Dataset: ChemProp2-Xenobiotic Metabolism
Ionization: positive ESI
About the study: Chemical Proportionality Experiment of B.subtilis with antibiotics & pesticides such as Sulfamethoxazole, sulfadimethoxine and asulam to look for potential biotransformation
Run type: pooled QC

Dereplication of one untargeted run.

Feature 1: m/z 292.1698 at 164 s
Vs [> 50 %] at m/z 292.1695 [precursor]	84.0813 [C5H10N+]	229.1012 [C18H13+ loss of C2H9NO]	58.0658 [C3H8N+].
S [20–50 %] at m/z 91.0547 [C7H7+]	219.1169 [C17H15+ loss of C3H7NO]	247.1117 [C18H15O+ loss of C2H7N].
M [5–20 %] at m/z 191.0856 [C15H11+]	178.0777 [C14H10+•]	274.1593 [C20H20N+ loss of H2O]	203.0854 [C16H11+ loss of C4H11NO]	228.0932	204.0936	219.0816 [C16H11O+ loss of C4H11N]	74.0972 [C4H12N+]	217.1012 [C17H13+ loss of C3H9NO]	232.0881.
W [≤ 5 %] at m/z 231.1167	193.1015	119.0496	141.0703	216.0929	205.1015.
Best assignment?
C20H22NO+; most likely C20H21NO as [M+H]+. No structure assigned. Likely class: Dibenzocycloheptenes.
Structure candidates for C20H21NO [M+H]+, most likely first: CN(C)CCC=C1c2ccccc2C2OC2c2ccccc21, p=0.24; CN(C)CCC=C1c2ccccc2CC(=O)c2ccccc21 (in silico), p=0.14; something else, p=0.62

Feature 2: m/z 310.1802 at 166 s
Vs [> 50 %] at m/z 209.0963 [C15H13O+]	58.0658 [C3H8N+].
S [20–50 %] at m/z 131.0494 [C9H7O+]	156.0770	156.0116	103.0546 [C8H7+].
M [5–20 %] at m/z 108.0451 [C6H6NO+]	219.2439	245.1030	92.0499 [C6H6N+]	282.0771	238.0875 [C15H12NO2+ loss of C5H12].
W [≤ 5 %] at m/z 218.0226	303.3253	211.1656	127.9700	290.1982	69.8897.
What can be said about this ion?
The ion is C20H24NO2+. This ion alone may not settle the call.

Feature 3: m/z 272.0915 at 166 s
Vs [> 50 %] at m/z 272.0920 [precursor]	200.1071 [C13H14NO+ loss of C2O3]	228.1024 [C14H14NO2+ loss of CO2].
S [20–50 %] at m/z 244.0971 [C14H14NO3+ loss of CO]	188.1071 [C12H14NO+ loss of C3O3].
M [5–20 %] at m/z 172.1121 [C12H14N+ loss of C3O4]	202.0866 [C12H12NO2+ loss of C3H2O2]	216.1022 [C13H14NO2+ loss of C2O2]	204.1021	160.1118	172.0760 [C11H10NO+]	176.1075.
W [≤ 5 %] at m/z 144.0811 [C10H10N+]	226.0846	255.9345	176.0706 [C10H10NO2+ loss of C5H4O2]	148.0763 [C9H10NO+].
Which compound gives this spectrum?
The ion is C15H14NO4+.

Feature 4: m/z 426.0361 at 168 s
Vs [> 50 %] at m/z 156.0115 [C6H6NO2S+].
S [20–50 %] at m/z 108.0448 [C6H6NO+].
M [5–20 %] at m/z 329.0266	156.0809 [C11H10N+]	183.0918	116.0279 [C3H6N3S+]	92.0502 [C6H6N+].
W [≤ 5 %] at m/z 311.0163 [C12H11N2O4S2+]	247.0535 [C12H11N2O2S+]	218.9357	93.0578	275.0602.
Best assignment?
C15H16N5O4S3+; most likely C15H15N5O4S3 as [M+H]+. No structure assigned. Likely class: Benzene and substituted derivatives.
Structure candidates for C15H15N5O4S3 [M+H]+, most likely first: Cc1nnc(NS(=O)(=O)c2ccc(NS(=O)(=O)c3ccc(N)cc3)cc2)s1 (in silico), p=0.22; something else, p=0.78

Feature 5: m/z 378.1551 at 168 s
Vs [> 50 %] at m/z 332.1128 [C17H18NO6+ loss of C2H6O].
S [20–50 %] at m/z 360.1441 [C19H22NO6+ loss of H2O]	288.1230 [C16H18NO4+ loss of C3H6O3]	286.1073 [C16H16NO4+ loss of C3H8O3]	260.1282 [C15H18NO3+].
M [5–20 %] at m/z 255.0894 [C15H13NO3+•]	228.1017 [C14H14NO2+]	256.0967 [C15H14NO3+]	254.0811	212.1069 [C14H14NO+]	300.0874 [C16H14NO5+ loss of C3H10O2]	227.0939	229.1095	200.1070 [C13H14NO+]	246.1130 [C14H16NO3+]	226.0869 [C14H12NO2+]	314.1030 [C17H16NO5+ loss of C2H8O2]	216.1021 [C13H14NO2+]	201.1151	272.0910.
W [≤ 5 %] at m/z 232.1337 [C14H18NO2+]	332.1473	304.1183	270.1121	274.1429	273.1003	303.3392	258.1129	214.0853	332.0656	301.0941	300.1221	218.1172	199.0996.
What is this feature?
C19H24NO7+; most likely C19H23NO7 as [M+H]+. No structure assigned.
